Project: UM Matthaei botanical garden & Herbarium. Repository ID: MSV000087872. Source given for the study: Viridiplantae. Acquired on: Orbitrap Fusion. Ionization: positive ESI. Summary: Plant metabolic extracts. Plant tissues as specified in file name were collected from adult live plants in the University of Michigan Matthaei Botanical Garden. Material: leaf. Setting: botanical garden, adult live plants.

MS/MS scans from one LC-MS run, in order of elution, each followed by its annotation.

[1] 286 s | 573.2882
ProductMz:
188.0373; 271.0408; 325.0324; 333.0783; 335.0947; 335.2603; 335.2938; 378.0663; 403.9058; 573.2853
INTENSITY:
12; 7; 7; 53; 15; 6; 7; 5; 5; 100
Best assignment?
No confident match or formula.

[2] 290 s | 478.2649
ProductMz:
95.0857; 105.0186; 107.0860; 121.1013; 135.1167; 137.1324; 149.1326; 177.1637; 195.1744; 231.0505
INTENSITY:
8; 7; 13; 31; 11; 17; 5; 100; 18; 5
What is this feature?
Likely formula C22H36O10 ([M+NH4]+, ion C22H40NO10+).
Annotated peaks: 231.0505: C9H11O7+ | 195.1744: C13H23O+ | 177.1637: C13H21+ | 149.1326: C11H17+ | 137.1324: C10H17+ | 135.1167: C10H15+ | 121.1013: C9H13+ | 107.0860: C8H11+ | 105.0186: C3H5O4+ | 95.0857: C7H11+

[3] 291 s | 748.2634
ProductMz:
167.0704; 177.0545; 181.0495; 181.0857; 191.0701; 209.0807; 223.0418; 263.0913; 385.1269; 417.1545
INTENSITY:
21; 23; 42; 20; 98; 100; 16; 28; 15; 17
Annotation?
Unknown.

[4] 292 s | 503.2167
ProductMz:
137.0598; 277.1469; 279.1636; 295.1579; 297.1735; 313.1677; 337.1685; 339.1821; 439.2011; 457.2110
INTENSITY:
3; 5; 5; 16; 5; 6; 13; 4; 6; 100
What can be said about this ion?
Unassigned.

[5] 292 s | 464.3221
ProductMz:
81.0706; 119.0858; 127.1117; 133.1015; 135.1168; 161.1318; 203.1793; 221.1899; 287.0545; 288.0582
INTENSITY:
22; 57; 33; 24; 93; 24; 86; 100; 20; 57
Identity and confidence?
Likely formula C23H42O8 ([M+NH4]+, ion C23H46NO8+).
Annotated peaks: 221.1899: C15H25O+ | 203.1793: C15H23+ | 135.1168: C10H15+ | 133.1015: C10H13+ | 127.1117: C8H15O+ | 119.0858: C9H11+ | 81.0706: C6H9+

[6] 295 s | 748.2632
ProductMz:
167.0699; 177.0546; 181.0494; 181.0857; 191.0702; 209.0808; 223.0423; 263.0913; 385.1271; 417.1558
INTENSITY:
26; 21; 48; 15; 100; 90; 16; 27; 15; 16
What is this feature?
Unassigned.

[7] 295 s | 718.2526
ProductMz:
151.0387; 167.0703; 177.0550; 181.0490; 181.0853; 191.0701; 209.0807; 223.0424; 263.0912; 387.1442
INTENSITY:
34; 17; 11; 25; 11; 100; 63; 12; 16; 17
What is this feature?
The ion is C29H45NNaO18+. Another ion of the same compound would help confirm this.
Annotated peaks: 209.0807: C11H13O4+ | 191.0701: C11H11O3+ | 181.0853: C8H14NaO3+ | 177.0550: C10H9O3+ | 167.0703: C9H11O3+ | 151.0387: C8H7O3+

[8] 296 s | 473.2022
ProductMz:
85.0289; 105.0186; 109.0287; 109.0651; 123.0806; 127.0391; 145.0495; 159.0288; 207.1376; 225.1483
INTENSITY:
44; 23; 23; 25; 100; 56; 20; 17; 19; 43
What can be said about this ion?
The ion is C22H33O11+.
Annotated peaks: 225.1483: C13H21O3+ | 159.0288: C6H7O5+ | 145.0495: C6H9O4+ | 127.0391: C6H7O3+ | 123.0806: C8H11O+ | 109.0651: C7H9O+ | 109.0287: C6H5O2+ | 105.0186: C3H5O4+ | 85.0289: C4H5O2+

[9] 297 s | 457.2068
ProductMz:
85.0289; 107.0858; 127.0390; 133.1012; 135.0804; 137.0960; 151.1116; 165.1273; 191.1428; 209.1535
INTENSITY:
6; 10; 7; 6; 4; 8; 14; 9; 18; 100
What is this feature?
The ion is C22H33O10+.
Annotated peaks: 209.1535: C13H21O2+ | 165.1273: C11H17O+ | 151.1116: C10H15O+ | 137.0960: C9H13O+ | 135.0804: C9H11O+ | 133.1012: C10H13+ | 127.0390: C6H7O3+ | 107.0858: C8H11+ | 85.0289: C4H5O2+

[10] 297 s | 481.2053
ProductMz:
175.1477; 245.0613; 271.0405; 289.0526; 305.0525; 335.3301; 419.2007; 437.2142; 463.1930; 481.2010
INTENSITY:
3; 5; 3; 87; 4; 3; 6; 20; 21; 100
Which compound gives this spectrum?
No confident match or formula.

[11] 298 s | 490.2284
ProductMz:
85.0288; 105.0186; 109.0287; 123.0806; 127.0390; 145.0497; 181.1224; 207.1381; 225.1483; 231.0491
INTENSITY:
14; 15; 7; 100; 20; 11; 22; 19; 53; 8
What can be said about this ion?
Likely formula C22H32O11 ([M+NH4]+, ion C22H36NO11+).
Annotated peaks: 207.1381: C13H19O2+ | 181.1224: C11H17O2+ | 145.0497: C6H9O4+ | 127.0390: C6H7O3+ | 123.0806: C8H11O+ | 109.0287: C6H5O2+ | 105.0186: C3H5O4+ | 85.0288: C4H5O2+

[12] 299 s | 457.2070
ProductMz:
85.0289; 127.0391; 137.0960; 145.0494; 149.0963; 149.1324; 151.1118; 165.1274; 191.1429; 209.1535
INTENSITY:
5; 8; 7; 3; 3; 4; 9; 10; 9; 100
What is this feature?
The ion is C22H33O10+. Likely class: Fatty Acyls.
Annotated peaks: 209.1535: C13H21O2+ | 191.1429: C13H19O+ | 165.1274: C11H17O+ | 151.1118: C10H15O+ | 137.0960: C9H13O+ | 127.0391: C6H7O3+ | 85.0289: C4H5O2+
